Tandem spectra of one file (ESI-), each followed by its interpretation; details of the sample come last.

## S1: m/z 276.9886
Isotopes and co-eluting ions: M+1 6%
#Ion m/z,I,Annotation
78.9578,28,O3P- metaphosphate
96.9685,12,H2O4P- dihydrogen phosphate
158.9246,1,HO6P2-
179.0112,4,C5H8O5P-
258.9773,1,C5H9O8P2-
276.9886,100,C5H11O9P2- precursor
Result: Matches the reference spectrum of 3-Methyl-1,2,3,4-tetrahydroxybutane-1,3-cyclic bisphosphate. Formula C5H12O9P2, ion [M-H]-, structure O=P1(O)OC(C)(CO)C(O)COP(=O)(O)O1. RT 558 s. Collision energy 30.

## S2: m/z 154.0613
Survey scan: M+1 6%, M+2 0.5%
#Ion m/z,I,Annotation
72.0079,5,C2H2NO2-
80.0368,2,
81.0446,5,C4H5N2- from *Cc1cnc[nH]1
93.0446,29,C5H5N2-
108.0557,5,C5H6N3-
109.0397,3,C5H5N2O-
110.0713,12,C5H8N3-
136.0506,7,C6H6N3O-
137.0347,31,C6H5N2O2-
154.0614,100,C6H8N3O2- precursor
Result: Level 2: histidine | C6H9N3O2 | [M-H]- | NC(Cc1cnc[nH]1)C(=O)O No standard was run, so an isomer is possible. RT 560 s. Collision energy 30.

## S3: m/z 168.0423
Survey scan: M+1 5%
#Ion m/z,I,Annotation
78.9578,100,O3P-
168.0425,8,C4H11NO4P- precursor
Result: Likely formula C4H12NO4P ([M-H]-, ion C4H11NO4P-). RT 561 s. Collision energy 30.
Possible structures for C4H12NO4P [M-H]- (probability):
Demanyl phosphate, CN(C)CCOP(=O)(O)O, p=11%
3-aminobutan-2-yl dihydrogen phosphate, CC(N)C(C)OP(=O)(O)O, p=5%
other, p=84%

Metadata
Source: Arabidopsis thaliana
Mass spectrometer: Thermo Q Exactive HF hybrid Orbitrap
Preparation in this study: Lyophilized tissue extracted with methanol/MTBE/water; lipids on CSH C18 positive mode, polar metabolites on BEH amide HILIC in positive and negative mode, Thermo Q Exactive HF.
Material: plant tissue
Method: HILIC amide, negative mode
Title: Arabidopsis Nit1 knockout metabolomics
